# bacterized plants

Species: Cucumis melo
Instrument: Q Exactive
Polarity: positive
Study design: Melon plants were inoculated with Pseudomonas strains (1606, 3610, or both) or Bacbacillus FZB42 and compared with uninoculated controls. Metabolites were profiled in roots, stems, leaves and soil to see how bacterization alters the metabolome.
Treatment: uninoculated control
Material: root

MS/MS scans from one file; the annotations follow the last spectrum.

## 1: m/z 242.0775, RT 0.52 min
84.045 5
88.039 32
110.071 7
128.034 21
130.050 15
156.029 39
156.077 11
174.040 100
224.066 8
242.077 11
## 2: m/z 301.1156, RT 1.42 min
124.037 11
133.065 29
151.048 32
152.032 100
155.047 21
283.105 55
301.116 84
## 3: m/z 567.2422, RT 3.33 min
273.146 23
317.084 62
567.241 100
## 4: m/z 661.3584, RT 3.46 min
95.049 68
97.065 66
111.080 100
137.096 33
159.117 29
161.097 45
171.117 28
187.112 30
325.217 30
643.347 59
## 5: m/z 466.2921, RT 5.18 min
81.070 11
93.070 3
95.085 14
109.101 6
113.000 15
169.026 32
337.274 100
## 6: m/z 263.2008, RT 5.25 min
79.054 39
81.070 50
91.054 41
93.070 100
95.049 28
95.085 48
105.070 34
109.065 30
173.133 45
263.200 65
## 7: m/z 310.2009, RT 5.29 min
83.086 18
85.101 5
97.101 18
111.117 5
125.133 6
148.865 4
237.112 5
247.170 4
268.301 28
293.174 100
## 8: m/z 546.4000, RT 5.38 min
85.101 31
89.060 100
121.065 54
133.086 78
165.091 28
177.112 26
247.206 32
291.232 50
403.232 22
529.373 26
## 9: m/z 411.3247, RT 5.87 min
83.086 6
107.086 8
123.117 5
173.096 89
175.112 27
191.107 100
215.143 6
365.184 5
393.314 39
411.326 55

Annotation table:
1 (242.0775): Likely formula C9H11N3O5 ([M+H]+, ion C9H12N3O5+).
Peak formulas, by exact mass: 84.045 C4H6NO+; 88.039 C3H6NO2+; 110.071 C5H8N3+; 128.034 C5H6NO3+; 130.050 C5H8NO3+; 156.029 C6H6NO4+; 156.077 C6H10N3O2+; 174.040 C6H8NO5+; 224.066 C9H10N3O4+; 242.077 C9H12N3O5+ (precursor)
2 (301.1156): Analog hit: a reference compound | COc1cc(CNC(CCC(N)=O)C(=O)O)cc(OC)c1O | [M+Na]+ | delta -34.0055 | -H2O2. That gives C14H18N2O4 ([M+Na]+). Most simply H2O2 fewer, position undetermined. Treat the relationship as a lead only.
Peak formulas, by exact mass: 124.037 C4H7NNaO2+; 133.065 C9H9O+; 151.048 C5H8N2NaO2+; 152.032 C5H7NNaO3+; 155.047 C9H8NaO+; 283.105 C14H16N2NaO3+; 301.116 C14H18N2NaO4+ (precursor)
3 (567.2422): Likely formula C26H40O12 ([M+Na]+, ion C26H40NaO12+).
Peak formulas, by exact mass: 273.146 C15H22NaO3+; 317.084 C11H18NaO9+; 567.241 C26H40NaO12+ (precursor)
4 (661.3584): Likely formula C36H52O11 ([M+H]+, ion C36H53O11+).
Peak formulas, by exact mass: 95.049 C6H7O+; 97.065 C6H9O+; 111.080 C7H11O+; 137.096 C9H13O+; 159.117 C12H15+; 161.097 C11H13O+; 171.117 C13H15+; 187.112 C13H15O+; 325.217 C22H29O2+; 643.347 C36H51O10+
5 (466.2921): The ion is C22H45NO7P+.
Peak formulas, by exact mass: 81.070 C6H9+; 95.085 C7H11+; 109.101 C8H13+; 113.000 CH6O4P+; 169.026 C4H10O5P+; 337.274 C21H37O3+
6 (263.2008): The ion is C17H27O2+.
Peak formulas, by exact mass: 79.054 C6H7+; 81.070 C6H9+; 91.054 C7H7+; 93.070 C7H9+; 95.049 C6H7O+; 95.085 C7H11+; 105.070 C8H9+; 109.065 C7H9O+; 173.133 C13H17+; 263.200 C17H27O2+ (precursor)
7 (310.2009): Ion formula probably C17H28NO4+.
Peak formulas, by exact mass: 83.086 C6H11+; 85.101 C6H13+; 97.101 C7H13+; 111.117 C8H15+; 125.133 C9H17+; 237.112 C13H17O4+; 247.170 C16H23O2+; 293.174 C17H25O4+
8 (546.4000): The ion is C29H56NO8+. Class: Benzene and substituted derivatives.
Peak formulas, by exact mass: 85.101 C6H13+; 121.065 C8H9O+; 165.091 C10H13O2+; 247.206 C17H27O+; 291.232 C19H31O2+; 403.232 C20H35O8+; 529.373 C29H53O8+
9 (411.3247): The ion is C28H43O2+.
Peak formulas, by exact mass: 83.086 C6H11+; 107.086 C8H11+; 123.117 C9H15+; 173.096 C12H13O+; 175.112 C12H15O+; 191.107 C12H15O2+; 215.143 C15H19O+; 393.314 C28H41O+; 411.326 C28H43O2+ (precursor)
